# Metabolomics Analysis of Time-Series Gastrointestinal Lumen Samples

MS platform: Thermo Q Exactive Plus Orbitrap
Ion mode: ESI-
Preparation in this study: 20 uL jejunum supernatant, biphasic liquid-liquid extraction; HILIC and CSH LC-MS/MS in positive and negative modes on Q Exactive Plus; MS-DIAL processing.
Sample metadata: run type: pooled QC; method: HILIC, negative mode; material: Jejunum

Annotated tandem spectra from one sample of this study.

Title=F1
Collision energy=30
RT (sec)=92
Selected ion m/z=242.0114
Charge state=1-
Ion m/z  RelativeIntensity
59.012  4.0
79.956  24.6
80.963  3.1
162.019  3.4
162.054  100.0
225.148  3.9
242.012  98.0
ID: Likely formula C9H9NO5S ([M-H]-, ion C9H8NO5S-). Likely class: Organic sulfuric acids and derivatives. (p = 0.99).
Fragment ions: 59.012 = C2H3O2-; 162.054 = C9H8NO2-; 242.012 = C9H8NO5S- (precursor)

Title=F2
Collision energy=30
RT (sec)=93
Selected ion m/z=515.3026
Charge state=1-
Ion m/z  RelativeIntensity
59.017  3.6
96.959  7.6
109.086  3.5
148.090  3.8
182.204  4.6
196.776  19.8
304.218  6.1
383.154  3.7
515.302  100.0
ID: Not annotated.

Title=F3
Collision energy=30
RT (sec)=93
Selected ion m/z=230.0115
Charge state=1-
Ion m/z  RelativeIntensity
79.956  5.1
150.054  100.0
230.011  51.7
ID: Ion formula C8H8NO5S-; adduct and structure open. (p = 0.99).
Fragment ions: 150.054 = C8H8NO2-; 230.011 = C8H8NO5S- (precursor)

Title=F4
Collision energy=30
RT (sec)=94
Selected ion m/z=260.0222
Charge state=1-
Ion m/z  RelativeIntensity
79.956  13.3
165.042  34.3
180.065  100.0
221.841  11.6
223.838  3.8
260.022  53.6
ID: Likely formula C9H11NO6S ([M-H]-, ion C9H10NO6S-). (p = 0.99).
Fragment ions: 165.042 = C8H7NO3-•; 180.065 = C9H10NO3-; 260.022 = C9H10NO6S- (precursor)
Structure candidates for C9H11NO6S [M-H]-, most likely first: (4-acetamido-2-methoxyphenyl) hydrogen sulfate, COc1cc(NC(C)=O)ccc1OS(=O)(=O)O (0.33); none of these (0.67)

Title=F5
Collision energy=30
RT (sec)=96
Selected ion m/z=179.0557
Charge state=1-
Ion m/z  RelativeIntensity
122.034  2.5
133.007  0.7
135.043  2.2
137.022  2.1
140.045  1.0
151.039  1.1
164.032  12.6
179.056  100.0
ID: Likely formula C7H8N4O2 ([M-H]-, ion C7H7N4O2-). (p = 0.90).
Fragment ions: 122.034 = C5H4N3O-; 135.043 = C6H5N3O-•; 137.022 = C5H3N3O2-•; 140.045 = C5H6N3O2-; 164.032 = C6H4N4O2-•; 179.056 = C7H7N4O2- (precursor)
Structure candidates for C7H8N4O2 [M-H]-, most likely first: Theophylline, Cn1c(=O)c2[nH]cnc2n(C)c1=O (0.23); 1,9-dimethyl-7H-purine-6,8-dione, Cn1cnc2c([nH]c(=O)n2C)c1=O (0.08); Paraxanthine, Cn1c(O)nc2ncn(C)c2c1=O (0.06); 1,7-dimethyl-9H-purine-6,8-dione, Cn1cnc2[nH]c(=O)n(C)c2c1=O (0.04); none of these (0.59)

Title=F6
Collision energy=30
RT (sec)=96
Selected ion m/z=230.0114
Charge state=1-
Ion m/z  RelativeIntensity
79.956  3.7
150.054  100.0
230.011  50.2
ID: C8H9NO5S, seen as [M-H]-; assigned to Paracetamol sulfate, CC(=O)Nc1ccc(OS(=O)(=O)O)cc1. (p = 0.96).
Fragment ions: 150.054 = C8H8NO2- (piece *Oc1ccc(NC(C)=O)cc1); 230.011 = C8H8NO5S- (precursor)
Structure candidates for C8H9NO5S [M-H]-, most likely first: Paracetamol sulfate, CC(=O)Nc1ccc(OS(=O)(=O)O)cc1 (0.96); none of these (0.04)

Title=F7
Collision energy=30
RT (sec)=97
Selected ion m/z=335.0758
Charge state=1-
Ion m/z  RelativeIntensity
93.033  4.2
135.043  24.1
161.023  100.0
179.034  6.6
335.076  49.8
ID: Best ion formula, uncertain: C16H15O8-. Likely class: Cinnamic acids and derivatives. (p = 0.87).
Fragment ions: 93.033 = C6H5O-; 135.043 = C8H7O2-; 161.023 = C9H5O3-; 179.034 = C9H7O4-; 335.076 = C16H15O8- (precursor)

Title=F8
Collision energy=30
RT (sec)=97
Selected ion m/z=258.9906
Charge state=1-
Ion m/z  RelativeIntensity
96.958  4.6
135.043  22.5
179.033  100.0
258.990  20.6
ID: Likely formula C9H8O7S ([M-H]-, ion C9H7O7S-). (p = 1.00).
Fragment ions: 96.958 = HO4S-; 135.043 = C8H7O2-; 179.033 = C9H7O4-; 258.990 = C9H7O7S- (precursor)

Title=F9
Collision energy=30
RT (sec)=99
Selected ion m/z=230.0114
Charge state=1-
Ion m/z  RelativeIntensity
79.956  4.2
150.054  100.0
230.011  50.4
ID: C8H9NO5S, seen as [M-H]-; assigned to Paracetamol sulfate, CC(=O)Nc1ccc(OS(=O)(=O)O)cc1. (p = 0.96).
Fragment ions: 150.054 = C8H8NO2- (piece *Oc1ccc(NC(C)=O)cc1); 230.011 = C8H8NO5S- (precursor)
Structure candidates for C8H9NO5S [M-H]-, most likely first: Paracetamol sulfate, CC(=O)Nc1ccc(OS(=O)(=O)O)cc1 (0.96); none of these (0.04)

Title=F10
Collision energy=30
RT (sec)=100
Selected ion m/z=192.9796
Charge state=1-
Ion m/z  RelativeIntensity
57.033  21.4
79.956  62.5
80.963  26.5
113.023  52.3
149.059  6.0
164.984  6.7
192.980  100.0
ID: Likely formula C5H6O6S ([M-H]-, ion C5H5O6S-). (p = 0.97).
Fragment ions: 57.033 = C3H5O-; 80.963 = HO3S-; 113.023 = C5H5O3-; 164.984 = C4H5O5S-; 192.980 = C5H5O6S- (precursor)

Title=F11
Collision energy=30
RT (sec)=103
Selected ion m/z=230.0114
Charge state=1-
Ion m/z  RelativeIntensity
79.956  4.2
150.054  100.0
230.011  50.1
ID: C8H9NO5S, seen as [M-H]-; assigned to Paracetamol sulfate, CC(=O)Nc1ccc(OS(=O)(=O)O)cc1. (p = 0.96).
Fragment ions: 150.054 = C8H8NO2- (piece *Oc1ccc(NC(C)=O)cc1); 230.011 = C8H8NO5S- (precursor)
Structure candidates for C8H9NO5S [M-H]-, most likely first: Paracetamol sulfate, CC(=O)Nc1ccc(OS(=O)(=O)O)cc1 (0.96); none of these (0.04)

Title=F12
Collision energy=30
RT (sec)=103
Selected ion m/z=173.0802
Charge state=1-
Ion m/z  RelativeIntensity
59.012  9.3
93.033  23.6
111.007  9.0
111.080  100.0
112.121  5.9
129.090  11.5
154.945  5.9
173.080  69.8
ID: Likely formula C8H14O4 ([M-H]-, ion C8H13O4-). Likely class: Fatty Acyls. (p = 0.94).
Fragment ions: 59.012 = C2H3O2-; 93.033 = C6H5O-; 111.007 = C5H3O3-; 111.080 = C7H11O-; 129.090 = C7H13O2-; 173.080 = C8H13O4- (precursor)
Structure candidates for C8H14O4 [M-H]-, most likely first: Suberic acid, O=C(O)CCCCCCC(=O)O (0.30); 2-Ethyladipic acid, CCC(CCCC(=O)O)C(=O)O (0.03); none of these (0.67)

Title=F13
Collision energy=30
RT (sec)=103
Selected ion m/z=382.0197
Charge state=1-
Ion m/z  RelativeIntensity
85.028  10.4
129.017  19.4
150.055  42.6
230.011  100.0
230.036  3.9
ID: Unknown.

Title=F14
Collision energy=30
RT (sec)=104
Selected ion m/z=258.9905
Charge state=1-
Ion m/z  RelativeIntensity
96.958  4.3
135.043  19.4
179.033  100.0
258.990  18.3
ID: Likely formula C9H8O7S ([M-H]-, ion C9H7O7S-). (p = 1.00).
Fragment ions: 96.958 = HO4S-; 135.043 = C8H7O2-; 179.033 = C9H7O4-; 258.990 = C9H7O7S- (precursor)

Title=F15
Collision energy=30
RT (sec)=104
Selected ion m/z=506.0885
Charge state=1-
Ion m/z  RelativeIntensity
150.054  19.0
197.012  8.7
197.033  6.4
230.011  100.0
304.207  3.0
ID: Not annotated.

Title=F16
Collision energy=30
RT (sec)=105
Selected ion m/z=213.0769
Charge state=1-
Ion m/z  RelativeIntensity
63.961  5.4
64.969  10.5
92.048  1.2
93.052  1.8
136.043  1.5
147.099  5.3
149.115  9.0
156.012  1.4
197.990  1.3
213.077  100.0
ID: Not annotated.

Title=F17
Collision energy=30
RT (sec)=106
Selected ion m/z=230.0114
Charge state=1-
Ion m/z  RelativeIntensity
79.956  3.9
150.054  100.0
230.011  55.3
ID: C8H9NO5S, seen as [M-H]-; assigned to Paracetamol sulfate, CC(=O)Nc1ccc(OS(=O)(=O)O)cc1. (p = 0.96).
Fragment ions: 150.054 = C8H8NO2- (piece *Oc1ccc(NC(C)=O)cc1); 230.011 = C8H8NO5S- (precursor)
Structure candidates for C8H9NO5S [M-H]-, most likely first: Paracetamol sulfate, CC(=O)Nc1ccc(OS(=O)(=O)O)cc1 (0.96); none of these (0.04)

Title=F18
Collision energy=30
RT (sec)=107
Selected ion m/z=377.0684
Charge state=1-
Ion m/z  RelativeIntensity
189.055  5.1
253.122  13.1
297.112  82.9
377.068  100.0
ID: Likely formula C18H18O7S ([M-H]-, ion C18H17O7S-). (p = 0.99).
Fragment ions: 189.055 = C11H9O3-; 253.122 = C17H17O2-; 297.112 = C18H17O4-; 377.068 = C18H17O7S- (precursor)
Structure candidates for C18H18O7S [M-H]-, most likely first: Enterolactone 3''-sulfate, O=C1OCC(Cc2cccc(OS(=O)(=O)O)c2)C1Cc1cccc(O)c1 (0.27); Enterolactone 3'-sulfate, O=C1OCC(Cc2cccc(O)c2)C1Cc1cccc(OS(=O)(=O)O)c1 (0.27); none of these (0.46)

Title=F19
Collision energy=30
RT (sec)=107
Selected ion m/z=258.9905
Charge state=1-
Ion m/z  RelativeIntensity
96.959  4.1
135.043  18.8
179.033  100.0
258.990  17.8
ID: Likely formula C9H8O7S ([M-H]-, ion C9H7O7S-). (p = 1.00).
Fragment ions: 96.959 = HO4S-; 135.043 = C8H7O2-; 179.033 = C9H7O4-; 258.990 = C9H7O7S- (precursor)

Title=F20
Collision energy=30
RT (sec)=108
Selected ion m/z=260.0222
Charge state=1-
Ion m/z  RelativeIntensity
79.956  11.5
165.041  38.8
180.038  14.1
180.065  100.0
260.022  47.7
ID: Likely formula C9H11NO6S ([M-H]-, ion C9H10NO6S-). (p = 1.00).
Fragment ions: 165.041 = C8H7NO3-•; 180.065 = C9H10NO3-; 260.022 = C9H10NO6S- (precursor)
Structure candidates for C9H11NO6S [M-H]-, most likely first: (4-acetamido-2-methoxyphenyl) hydrogen sulfate, COc1cc(NC(C)=O)ccc1OS(=O)(=O)O (0.33); none of these (0.67)

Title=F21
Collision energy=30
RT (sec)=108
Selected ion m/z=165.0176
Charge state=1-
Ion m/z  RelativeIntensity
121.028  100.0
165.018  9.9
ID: Likely formula C8H6O4 ([M-H]-, ion C8H5O4-). (p = 0.97).
Fragment ions: 121.028 = C7H5O2-; 165.018 = C8H5O4- (precursor)

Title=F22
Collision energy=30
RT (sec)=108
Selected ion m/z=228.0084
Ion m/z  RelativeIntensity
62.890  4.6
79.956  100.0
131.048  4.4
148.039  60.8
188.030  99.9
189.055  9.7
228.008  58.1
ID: Unknown.

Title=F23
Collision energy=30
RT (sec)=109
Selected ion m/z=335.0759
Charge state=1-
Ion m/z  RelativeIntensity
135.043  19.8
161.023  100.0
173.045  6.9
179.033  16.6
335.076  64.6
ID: Likely formula C16H16O8 ([M-H]-, ion C16H15O8-). Likely class: Cinnamic acids and derivatives. (p = 0.87).
Fragment ions: 135.043 = C8H7O2-; 161.023 = C9H5O3-; 173.045 = C7H9O5-; 179.033 = C9H7O4-; 335.076 = C16H15O8- (precursor)
Structure candidates for C16H16O8 [M-H]-, most likely first: 3-Caffeoylquinic acid lactone, O=C(C=Cc1ccc(O)c(O)c1)OC1CC2(O)CC(OC2=O)C1O (0.10); 4-Caffeoyl-1,5-quinide, O=C(C=Cc1ccc(O)c(O)c1)OC1C(O)CC2(O)CC1OC2=O (0.09); 4-o-caffeoylshikimic acid, O=C(C=Cc1ccc(O)c(O)c1)OC1C(O)C=C(C(=O)O)CC1O (0.04); Dactylifric acid, O=C(C=Cc1ccc(O)c(O)c1)OC1C=C(C(=O)O)CC(O)C1O (0.04); O=C(C=Cc1ccc(O)c(O)c1)OC1CC2(O)CC(O)C1OC2=O (0.03); none of these (0.70)

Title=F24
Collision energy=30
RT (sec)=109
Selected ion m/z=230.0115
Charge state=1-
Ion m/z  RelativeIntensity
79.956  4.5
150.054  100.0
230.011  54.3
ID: C8H9NO5S, seen as [M-H]-; assigned to Paracetamol sulfate, CC(=O)Nc1ccc(OS(=O)(=O)O)cc1. (p = 0.96).
Fragment ions: 150.054 = C8H8NO2- (piece *Oc1ccc(NC(C)=O)cc1); 230.011 = C8H8NO5S- (precursor)
Structure candidates for C8H9NO5S [M-H]-, most likely first: Paracetamol sulfate, CC(=O)Nc1ccc(OS(=O)(=O)O)cc1 (0.96); none of these (0.04)

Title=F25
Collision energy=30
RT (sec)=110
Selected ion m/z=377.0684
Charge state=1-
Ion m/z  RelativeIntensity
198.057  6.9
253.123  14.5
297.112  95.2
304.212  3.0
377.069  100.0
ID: Likely formula C18H18O7S ([M-H]-, ion C18H17O7S-). (p = 0.97).
Fragment ions: 297.112 = C18H17O4-; 377.069 = C18H17O7S- (precursor)
Structure candidates for C18H18O7S [M-H]-, most likely first: Enterolactone 3''-sulfate, O=C1OCC(Cc2cccc(OS(=O)(=O)O)c2)C1Cc1cccc(O)c1 (0.27); Enterolactone 3'-sulfate, O=C1OCC(Cc2cccc(O)c2)C1Cc1cccc(OS(=O)(=O)O)c1 (0.27); none of these (0.46)

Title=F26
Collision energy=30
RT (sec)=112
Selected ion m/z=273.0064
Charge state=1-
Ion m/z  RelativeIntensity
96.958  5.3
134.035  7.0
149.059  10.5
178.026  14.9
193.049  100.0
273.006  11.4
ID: Likely formula C10H10O7S ([M-H]-, ion C10H9O7S-). Likely class: Cinnamic acids and derivatives. (p = 1.00).
Fragment ions: 96.958 = HO4S-; 149.059 = C9H9O2-; 178.026 = C9H6O4-•; 193.049 = C10H9O4-; 273.006 = C10H9O7S- (precursor)
Structure candidates for C10H10O7S [M-H]-, most likely first: ferulic acid 4-sulfate, COc1cc(C=CC(=O)O)ccc1OS(=O)(=O)O (0.48); Isoferulic acid 3-sulfate, COc1ccc(C=CC(=O)O)cc1OS(=O)(=O)O (0.09); none of these (0.43)

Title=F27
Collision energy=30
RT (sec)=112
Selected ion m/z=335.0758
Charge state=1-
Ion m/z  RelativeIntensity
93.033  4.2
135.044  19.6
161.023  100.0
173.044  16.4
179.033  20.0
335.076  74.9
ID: Likely formula C16H16O8 ([M-H]-, ion C16H15O8-). Likely class: Cinnamic acids and derivatives. (p = 0.87).
Fragment ions: 93.033 = C6H5O-; 135.044 = C8H7O2-; 161.023 = C9H5O3-; 173.044 = C7H9O5-; 179.033 = C9H7O4-; 335.076 = C16H15O8- (precursor)
Structure candidates for C16H16O8 [M-H]-, most likely first: 3-Caffeoylquinic acid lactone, O=C(C=Cc1ccc(O)c(O)c1)OC1CC2(O)CC(OC2=O)C1O (0.10); 4-Caffeoyl-1,5-quinide, O=C(C=Cc1ccc(O)c(O)c1)OC1C(O)CC2(O)CC1OC2=O (0.09); 4-o-caffeoylshikimic acid, O=C(C=Cc1ccc(O)c(O)c1)OC1C(O)C=C(C(=O)O)CC1O (0.04); Dactylifric acid, O=C(C=Cc1ccc(O)c(O)c1)OC1C=C(C(=O)O)CC(O)C1O (0.04); O=C(C=Cc1ccc(O)c(O)c1)OC1CC2(O)CC(O)C1OC2=O (0.03); none of these (0.70)

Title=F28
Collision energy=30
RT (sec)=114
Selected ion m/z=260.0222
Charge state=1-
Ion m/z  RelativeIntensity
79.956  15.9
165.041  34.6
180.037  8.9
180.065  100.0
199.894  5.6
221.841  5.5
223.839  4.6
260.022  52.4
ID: Likely formula C9H11NO6S ([M-H]-, ion C9H10NO6S-). (p = 0.99).
Fragment ions: 165.041 = C8H7NO3-•; 180.065 = C9H10NO3-; 260.022 = C9H10NO6S- (precursor)
Structure candidates for C9H11NO6S [M-H]-, most likely first: (4-acetamido-2-methoxyphenyl) hydrogen sulfate, COc1cc(NC(C)=O)ccc1OS(=O)(=O)O (0.33); none of these (0.67)

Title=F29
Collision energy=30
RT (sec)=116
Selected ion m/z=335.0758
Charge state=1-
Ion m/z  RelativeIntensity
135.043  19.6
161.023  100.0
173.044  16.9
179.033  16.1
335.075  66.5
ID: Likely formula C16H16O8 ([M-H]-, ion C16H15O8-). Likely class: Cinnamic acids and derivatives. (p = 0.87).
Fragment ions: 135.043 = C8H7O2-; 161.023 = C9H5O3-; 173.044 = C7H9O5-; 179.033 = C9H7O4-; 335.075 = C16H15O8- (precursor)
Structure candidates for C16H16O8 [M-H]-, most likely first: 3-Caffeoylquinic acid lactone, O=C(C=Cc1ccc(O)c(O)c1)OC1CC2(O)CC(OC2=O)C1O (0.10); 4-Caffeoyl-1,5-quinide, O=C(C=Cc1ccc(O)c(O)c1)OC1C(O)CC2(O)CC1OC2=O (0.09); 4-o-caffeoylshikimic acid, O=C(C=Cc1ccc(O)c(O)c1)OC1C(O)C=C(C(=O)O)CC1O (0.04); Dactylifric acid, O=C(C=Cc1ccc(O)c(O)c1)OC1C=C(C(=O)O)CC(O)C1O (0.04); O=C(C=Cc1ccc(O)c(O)c1)OC1CC2(O)CC(O)C1OC2=O (0.03); none of these (0.70)

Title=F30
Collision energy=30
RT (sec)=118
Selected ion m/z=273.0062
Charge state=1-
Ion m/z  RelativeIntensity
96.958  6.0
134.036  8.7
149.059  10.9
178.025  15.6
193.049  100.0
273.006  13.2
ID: Likely formula C10H10O7S ([M-H]-, ion C10H9O7S-). Likely class: Cinnamic acids and derivatives. (p = 1.00).
Fragment ions: 96.958 = HO4S-; 149.059 = C9H9O2-; 178.025 = C9H6O4-•; 193.049 = C10H9O4-; 273.006 = C10H9O7S- (precursor)
Structure candidates for C10H10O7S [M-H]-, most likely first: ferulic acid 4-sulfate, COc1cc(C=CC(=O)O)ccc1OS(=O)(=O)O (0.48); Isoferulic acid 3-sulfate, COc1ccc(C=CC(=O)O)cc1OS(=O)(=O)O (0.09); none of these (0.43)

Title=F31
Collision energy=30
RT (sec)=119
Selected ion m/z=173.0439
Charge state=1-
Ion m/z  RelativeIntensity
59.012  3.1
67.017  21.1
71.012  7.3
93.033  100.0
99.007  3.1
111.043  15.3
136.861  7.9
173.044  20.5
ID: Ion formula C7H9O5-; adduct and structure open. (p = 1.00).
Fragment ions: 67.017 = C4H3O-; 71.012 = C3H3O2-; 93.033 = C6H5O-; 111.043 = C6H7O2-; 173.044 = C7H9O5- (precursor)

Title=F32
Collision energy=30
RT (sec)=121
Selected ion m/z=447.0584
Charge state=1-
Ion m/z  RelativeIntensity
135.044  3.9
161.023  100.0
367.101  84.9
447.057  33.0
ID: Likely formula C17H20O12S ([M-H]-, ion C17H19O12S-). (p = 0.99).
Fragment ions: 161.023 = C9H5O3-; 367.101 = C17H19O9-; 447.057 = C17H19O12S- (precursor)

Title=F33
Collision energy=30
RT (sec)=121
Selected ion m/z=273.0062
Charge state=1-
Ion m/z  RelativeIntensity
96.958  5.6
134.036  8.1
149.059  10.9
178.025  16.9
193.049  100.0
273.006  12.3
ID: Likely formula C10H10O7S ([M-H]-, ion C10H9O7S-). Likely class: Cinnamic acids and derivatives. (p = 1.00).
Fragment ions: 96.958 = HO4S-; 149.059 = C9H9O2-; 178.025 = C9H6O4-•; 193.049 = C10H9O4-; 273.006 = C10H9O7S- (precursor)
Structure candidates for C10H10O7S [M-H]-, most likely first: ferulic acid 4-sulfate, COc1cc(C=CC(=O)O)ccc1OS(=O)(=O)O (0.48); Isoferulic acid 3-sulfate, COc1ccc(C=CC(=O)O)cc1OS(=O)(=O)O (0.09); none of these (0.43)

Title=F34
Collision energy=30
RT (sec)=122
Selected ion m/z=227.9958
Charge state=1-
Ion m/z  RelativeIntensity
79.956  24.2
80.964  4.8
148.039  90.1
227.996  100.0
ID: Likely formula C8H7NO5S ([M-H]-, ion C8H6NO5S-). (p = 1.00).
Fragment ions: 80.964 = HO3S-; 148.039 = C8H6NO2-; 227.996 = C8H6NO5S- (precursor)
Structure candidates for C8H7NO5S [M-H]-, most likely first: (2-oxo-1,3-dihydroindol-5-yl) hydrogen sulfate, O=C1Cc2cc(OS(=O)(=O)O)ccc2N1 (0.24); (5-hydroxy-1H-indol-6-yl) hydrogen sulfate, O=S(=O)(O)Oc1cc2[nH]ccc2cc1O (0.06); 5,6-dihydroxyindole-1-sulfonic acid, O=S(=O)(O)n1ccc2cc(O)c(O)cc21 (0.05); none of these (0.65)

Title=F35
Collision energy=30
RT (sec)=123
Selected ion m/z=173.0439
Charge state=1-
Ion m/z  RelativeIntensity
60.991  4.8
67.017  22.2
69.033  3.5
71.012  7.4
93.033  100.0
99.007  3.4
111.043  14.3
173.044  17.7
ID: Ion formula C7H9O5-; adduct and structure open. (p = 1.00).
Fragment ions: 60.991 = CHO3-; 67.017 = C4H3O-; 71.012 = C3H3O2-; 93.033 = C6H5O-; 111.043 = C6H7O2-; 173.044 = C7H9O5- (precursor)

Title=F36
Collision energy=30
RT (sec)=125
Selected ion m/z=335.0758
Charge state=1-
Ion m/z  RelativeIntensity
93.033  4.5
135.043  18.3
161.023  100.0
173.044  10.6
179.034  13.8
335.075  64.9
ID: Likely formula C16H16O8 ([M-H]-, ion C16H15O8-). Likely class: Cinnamic acids and derivatives. (p = 0.87).
Fragment ions: 93.033 = C6H5O-; 135.043 = C8H7O2-; 161.023 = C9H5O3-; 173.044 = C7H9O5-; 179.034 = C9H7O4-; 335.075 = C16H15O8- (precursor)
Structure candidates for C16H16O8 [M-H]-, most likely first: 3-Caffeoylquinic acid lactone, O=C(C=Cc1ccc(O)c(O)c1)OC1CC2(O)CC(OC2=O)C1O (0.10); 4-Caffeoyl-1,5-quinide, O=C(C=Cc1ccc(O)c(O)c1)OC1C(O)CC2(O)CC1OC2=O (0.09); 4-o-caffeoylshikimic acid, O=C(C=Cc1ccc(O)c(O)c1)OC1C(O)C=C(C(=O)O)CC1O (0.04); Dactylifric acid, O=C(C=Cc1ccc(O)c(O)c1)OC1C=C(C(=O)O)CC(O)C1O (0.04); O=C(C=Cc1ccc(O)c(O)c1)OC1CC2(O)CC(O)C1OC2=O (0.03); none of these (0.70)

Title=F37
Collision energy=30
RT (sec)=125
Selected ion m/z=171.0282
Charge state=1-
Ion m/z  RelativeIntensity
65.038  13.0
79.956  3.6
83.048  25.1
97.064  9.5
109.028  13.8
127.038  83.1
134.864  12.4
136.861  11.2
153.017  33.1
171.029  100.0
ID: Likely formula C7H8O5 ([M-H]-, ion C7H7O5-). (p = 0.89).
Fragment ions: 65.038 = C5H5-; 83.048 = C5H7O-; 109.028 = C6H5O2-; 127.038 = C6H7O3-; 153.017 = C7H5O4-; 171.029 = C7H7O5- (precursor)
Structure candidates for C7H8O5 [M-H]-, most likely first: 3,4,5-trihydroxycyclohexa-1,3-diene-1-carboxylic acid, O=C(O)C1=CC(O)=C(O)C(O)C1 (0.07); 3,4-dihydroxy-5-oxocyclohex-3-ene-1-carboxylic acid, O=C1CC(C(=O)O)CC(O)=C1O (0.07); 3-dehydroshikimate, O=C(O)C1=CC(=O)C(O)C(O)C1 (0.05); none of these (0.81)

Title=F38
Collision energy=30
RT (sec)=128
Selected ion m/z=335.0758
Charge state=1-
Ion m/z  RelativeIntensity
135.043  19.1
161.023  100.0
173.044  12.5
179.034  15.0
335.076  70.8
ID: Likely formula C16H16O8 ([M-H]-, ion C16H15O8-). Likely class: Cinnamic acids and derivatives. (p = 0.87).
Fragment ions: 135.043 = C8H7O2-; 161.023 = C9H5O3-; 173.044 = C7H9O5-; 179.034 = C9H7O4-; 335.076 = C16H15O8- (precursor)
Structure candidates for C16H16O8 [M-H]-, most likely first: 3-Caffeoylquinic acid lactone, O=C(C=Cc1ccc(O)c(O)c1)OC1CC2(O)CC(OC2=O)C1O (0.10); 4-Caffeoyl-1,5-quinide, O=C(C=Cc1ccc(O)c(O)c1)OC1C(O)CC2(O)CC1OC2=O (0.09); 4-o-caffeoylshikimic acid, O=C(C=Cc1ccc(O)c(O)c1)OC1C(O)C=C(C(=O)O)CC1O (0.04); Dactylifric acid, O=C(C=Cc1ccc(O)c(O)c1)OC1C=C(C(=O)O)CC(O)C1O (0.04); O=C(C=Cc1ccc(O)c(O)c1)OC1CC2(O)CC(O)C1OC2=O (0.03); none of these (0.70)
